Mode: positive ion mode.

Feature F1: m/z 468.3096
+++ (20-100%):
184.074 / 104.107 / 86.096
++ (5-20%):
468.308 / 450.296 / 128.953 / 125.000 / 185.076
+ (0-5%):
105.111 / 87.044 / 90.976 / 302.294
[M+H]+ of LPC 14:0, C22H46NO7P (rule-based lipid annotation). The spectrum gives chain length, not branching or attachment site. Elutes at 581 s.

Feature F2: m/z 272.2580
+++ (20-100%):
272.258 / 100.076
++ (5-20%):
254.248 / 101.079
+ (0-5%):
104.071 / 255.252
Assigned ions: 254.248 C16H32NO+, 100.076 C5H10NO+. C16H34NO2+; most likely C16H33NO2 as [M+H]+. No structure assigned. (p = 0.96). Elutes at 550 s.
Structure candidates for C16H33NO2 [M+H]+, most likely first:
4-dodecyl-4-oxidomorpholin-4-ium, CCCCCCCCCCCC[N+]1([O-])CCOCC1 0.23
none of these 0.77

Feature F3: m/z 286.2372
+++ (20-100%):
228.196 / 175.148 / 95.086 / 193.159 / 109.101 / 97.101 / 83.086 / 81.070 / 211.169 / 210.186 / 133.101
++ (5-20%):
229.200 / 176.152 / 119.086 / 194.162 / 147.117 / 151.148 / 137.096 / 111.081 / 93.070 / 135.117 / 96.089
Fragments: 228.196 C13H26NO2+, 193.159 C13H21O+, 175.148 C13H19+, 95.086 C7H11+. The ion is C16H32NO3+. (p = 0.99). Elutes at 575 s.

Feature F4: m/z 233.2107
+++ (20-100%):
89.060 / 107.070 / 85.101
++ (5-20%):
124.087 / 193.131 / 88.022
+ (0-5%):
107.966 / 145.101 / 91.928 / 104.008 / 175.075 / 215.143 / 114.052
Fragment formulas: 107.070 C4H11O3+, 85.101 C6H13+. C13H29O3+; most likely C13H28O3 as [M+H]+. No structure assigned. (p = 0.97). Elutes at 600 s.
Structure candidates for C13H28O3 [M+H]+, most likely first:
2-(2-nonoxyethoxy)ethanol, CCCCCCCCCOCCOCCO 0.27
2-[2-(7-methyloctoxy)ethoxy]ethanol, CC(C)CCCCCCOCCOCCO 0.10
none of these 0.63

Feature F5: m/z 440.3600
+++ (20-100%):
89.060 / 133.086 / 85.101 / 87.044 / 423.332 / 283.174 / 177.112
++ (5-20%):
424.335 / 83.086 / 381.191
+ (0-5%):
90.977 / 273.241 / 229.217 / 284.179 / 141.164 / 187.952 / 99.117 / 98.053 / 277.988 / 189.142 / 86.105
Fragment formulas: 133.086 C6H13O3+, 89.060 C4H9O2+, 85.101 C6H13+. C22H50NO7+; most likely C22H46O7 as [M+NH4]+. No structure assigned. (p = 0.99). Elutes at 606 s.
Structure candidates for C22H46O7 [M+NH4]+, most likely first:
CCCCCCCCCCOCCOCCOCCOCCOCCOCCO 0.47
CC(C)CCCCCCCOCCOCCOCCOCCOCCOCCO 0.04
none of these 0.49

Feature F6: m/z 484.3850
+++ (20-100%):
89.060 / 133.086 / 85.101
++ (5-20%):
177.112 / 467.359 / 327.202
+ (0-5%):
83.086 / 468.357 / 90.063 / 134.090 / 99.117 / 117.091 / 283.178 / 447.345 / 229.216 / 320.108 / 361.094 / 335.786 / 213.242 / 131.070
Assigned ions: 177.112 C8H17O4+, 133.086 C6H13O3+, 89.060 C4H9O2+, 85.101 C6H13+. C24H54NO8+; most likely C24H50O8 as [M+NH4]+. No structure assigned. (p = 0.97). Elutes at 608 s.
Structure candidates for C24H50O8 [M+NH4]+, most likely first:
CCCCCCCCCCOCCOCCOCCOCCOCCOCCOCCO 0.50
none of these 0.50

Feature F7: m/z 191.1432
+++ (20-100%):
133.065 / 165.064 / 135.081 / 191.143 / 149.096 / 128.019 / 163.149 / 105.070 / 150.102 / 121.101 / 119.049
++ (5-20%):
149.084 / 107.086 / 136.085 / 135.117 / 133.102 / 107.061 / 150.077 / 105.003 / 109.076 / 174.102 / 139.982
Fragment formulas: 163.149 C12H19+, 149.096 C10H13O+, 135.081 C9H11O+, 133.065 C9H9O+. The ion is C13H19O+. (p = 0.98). Elutes at 602 s.

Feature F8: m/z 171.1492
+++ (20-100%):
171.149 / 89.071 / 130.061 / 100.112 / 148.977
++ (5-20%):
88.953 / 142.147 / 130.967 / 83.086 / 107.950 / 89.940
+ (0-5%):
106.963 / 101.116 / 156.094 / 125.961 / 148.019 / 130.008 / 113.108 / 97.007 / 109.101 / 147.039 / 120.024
Main product ions: 100.112 C6H14N+, 89.071 C3H9N2O+, 83.086 C6H11+. C9H19N2O+; most likely C9H18N2O as [M+H]+. No structure assigned. (p = 0.92). Elutes at 574 s.
Structure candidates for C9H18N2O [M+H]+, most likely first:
2-amino-N-cyclohexylpropanamide, CC(N)C(=O)NC1CCCCC1 0.20
1-Cyclohexyl-3-ethylurea, CCNC(=O)NC1CCCCC1 0.08
none of these 0.72

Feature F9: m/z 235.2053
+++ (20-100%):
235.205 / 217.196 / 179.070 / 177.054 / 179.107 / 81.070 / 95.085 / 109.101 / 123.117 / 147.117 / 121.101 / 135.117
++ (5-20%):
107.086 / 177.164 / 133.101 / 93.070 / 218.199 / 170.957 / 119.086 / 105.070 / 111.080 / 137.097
Fragment formulas: 217.196 C16H25+, 81.070 C6H9+. The ion is C16H27O+. (p = 0.99). Elutes at 570 s.

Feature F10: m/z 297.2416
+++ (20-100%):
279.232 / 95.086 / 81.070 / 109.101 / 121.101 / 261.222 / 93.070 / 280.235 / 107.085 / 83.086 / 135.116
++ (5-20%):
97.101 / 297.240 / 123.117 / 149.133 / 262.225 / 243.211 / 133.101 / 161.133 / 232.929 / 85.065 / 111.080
Fragment formulas: 279.232 C18H31O2+, 261.222 C18H29O+, 121.101 C9H13+, 109.101 C8H13+, 95.086 C7H11+, 81.070 C6H9+. The ion is C18H33O3+. (p = 1.00). Elutes at 581 s.

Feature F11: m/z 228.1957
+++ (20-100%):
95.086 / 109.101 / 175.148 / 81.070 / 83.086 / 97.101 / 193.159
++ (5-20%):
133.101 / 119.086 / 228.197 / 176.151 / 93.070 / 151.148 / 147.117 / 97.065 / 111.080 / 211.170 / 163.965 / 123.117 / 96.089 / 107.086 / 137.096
Fragments: 175.148 C13H19+, 109.101 C8H13+, 95.086 C7H11+, 81.070 C6H9+. The ion is C13H26NO2+. Likely class: Fatty Acyls. (p = 1.00). Elutes at 575 s.

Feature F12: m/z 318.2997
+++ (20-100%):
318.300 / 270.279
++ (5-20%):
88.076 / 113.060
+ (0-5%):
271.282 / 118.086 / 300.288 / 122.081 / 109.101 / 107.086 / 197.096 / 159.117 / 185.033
Fragment formulas: 300.288 C18H38NO2+, 270.279 C17H36NO+, 122.081 C4H12NO3+, 118.086 C5H12NO2+, 113.060 C6H9O2+, 88.076 C4H10NO+. Tentative composition C18H40NO3+. (p = 0.87). Elutes at 577 s.

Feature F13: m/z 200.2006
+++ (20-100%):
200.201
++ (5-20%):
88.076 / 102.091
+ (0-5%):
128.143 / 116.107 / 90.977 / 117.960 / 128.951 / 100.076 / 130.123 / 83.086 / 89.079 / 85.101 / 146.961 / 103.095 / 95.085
Main product ions: 128.143 C8H18N+, 102.091 C5H12NO+, 88.076 C4H10NO+. C12H26NO+; most likely C12H25NO as [M+H]+. No structure assigned. (p = 0.98). Elutes at 605 s.
Structure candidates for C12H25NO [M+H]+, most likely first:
Dodecanamide, CCCCCCCCCCCC(N)=O 0.44
N,N-Dimethyldecanamide, CCCCCCCCCC(=O)N(C)C 0.05
none of these 0.51

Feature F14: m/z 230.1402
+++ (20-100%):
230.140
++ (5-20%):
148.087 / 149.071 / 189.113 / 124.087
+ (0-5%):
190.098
Fragment formulas: 189.113 C10H13N4+, 148.087 C8H10N3+, 124.087 C6H10N3+. Tentative composition C12H16N5+. (p = 0.66). Elutes at 543 s.

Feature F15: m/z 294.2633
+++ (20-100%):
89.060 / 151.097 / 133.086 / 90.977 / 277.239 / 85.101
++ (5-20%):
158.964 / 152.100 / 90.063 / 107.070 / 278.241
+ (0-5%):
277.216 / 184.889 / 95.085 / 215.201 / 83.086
Fragment formulas: 277.239 C15H33O4+, 151.097 C6H15O4+, 85.101 C6H13+. C15H36NO4+; most likely C15H32O4 as [M+NH4]+. No structure assigned. (p = 0.98). Elutes at 600 s.
Structure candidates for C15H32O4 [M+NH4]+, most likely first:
2-[2-(2-nonoxyethoxy)ethoxy]ethanol, CCCCCCCCCOCCOCCOCCO 0.49
2-[2-[2-(7-methyloctoxy)ethoxy]ethoxy]ethanol, CC(C)CCCCCCOCCOCCOCCO 0.04
2-[2-[2-(6-methyloctoxy)ethoxy]ethoxy]ethanol, CCC(C)CCCCCOCCOCCOCCO 0.04
none of these 0.43

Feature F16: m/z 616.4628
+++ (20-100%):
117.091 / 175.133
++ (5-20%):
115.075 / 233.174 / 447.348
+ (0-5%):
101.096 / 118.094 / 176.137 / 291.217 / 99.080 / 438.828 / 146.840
Assigned ions: 175.133 C9H19O3+, 117.091 C6H13O2+, 115.075 C6H11O2+. PPG (10), CC(O)COC(C)COC(C)COC(C)COC(C)COC(C)COC(C)COC(C)COC(C)COC(C)CO or a close isomer (C30H62O11, [M+NH4]+). Likely class: Organooxygen compounds. (p = 0.94). Elutes at 543 s.
Structure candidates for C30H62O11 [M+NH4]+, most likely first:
PPG (10), CC(O)COC(C)COC(C)COC(C)COC(C)COC(C)COC(C)COC(C)COC(C)COC(C)CO 0.47
CC(O)COC(C)COC(C)COC(C)COC(C)COCC(C)OCC(C)OCC(C)OCC(C)OCC(C)O 0.10
none of these 0.43

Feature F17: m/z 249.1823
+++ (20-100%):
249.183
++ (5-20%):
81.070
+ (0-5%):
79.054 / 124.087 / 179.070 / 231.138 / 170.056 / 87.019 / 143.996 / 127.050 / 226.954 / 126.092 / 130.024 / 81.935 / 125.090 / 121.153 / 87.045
C14H26NaO2+; most likely C14H26O2 as [M+Na]+. No structure assigned. This ion alone may not settle the call. (p = 0.91). Elutes at 582 s.

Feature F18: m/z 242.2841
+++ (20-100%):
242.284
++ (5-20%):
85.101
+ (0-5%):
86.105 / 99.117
The ion is C16H36N+. (p = 1.00). Elutes at 604 s.

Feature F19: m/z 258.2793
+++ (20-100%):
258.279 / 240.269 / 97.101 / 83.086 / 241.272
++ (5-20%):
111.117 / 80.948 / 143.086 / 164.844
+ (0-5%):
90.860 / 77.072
Assigned ions: 240.269 C16H34N+, 97.101 C7H13+, 83.086 C6H11+. C16H36NO+; most likely C16H35NO as [M+H]+. No structure assigned. (p = 0.98). Elutes at 565 s.
Structure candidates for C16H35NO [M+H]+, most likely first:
1-aminohexadecan-2-ol, CCCCCCCCCCCCCCC(O)CN 0.30
none of these 0.70

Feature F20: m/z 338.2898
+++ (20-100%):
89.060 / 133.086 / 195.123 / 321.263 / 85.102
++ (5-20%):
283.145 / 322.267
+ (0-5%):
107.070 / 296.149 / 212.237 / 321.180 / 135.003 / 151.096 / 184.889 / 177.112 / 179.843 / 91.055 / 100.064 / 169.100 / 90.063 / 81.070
Assigned ions: 321.263 C17H37O5+, 195.123 C8H19O5+, 85.102 C6H13+. C17H40NO5+; most likely C17H36O5 as [M+NH4]+. No structure assigned. (p = 0.98). Elutes at 601 s.
Structure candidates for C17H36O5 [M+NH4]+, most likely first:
2-[2-[2-(2-nonoxyethoxy)ethoxy]ethoxy]ethanol, CCCCCCCCCOCCOCCOCCOCCO 0.34
2-[2-[2-[2-(7-methyloctoxy)ethoxy]ethoxy]ethoxy]ethanol, CC(C)CCCCCCOCCOCCOCCOCCO 0.06
none of these 0.60

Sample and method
Source given for the study: environmental samples
Acquired on: Q Exactive
Preparation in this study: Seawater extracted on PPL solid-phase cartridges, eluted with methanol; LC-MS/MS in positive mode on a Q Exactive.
Method: positive mode
Extract: PPL solid-phase extraction
Material: seawater dissolved organic matter
Data set: Marine DOM Hawaii K-Bay Survey
Tags: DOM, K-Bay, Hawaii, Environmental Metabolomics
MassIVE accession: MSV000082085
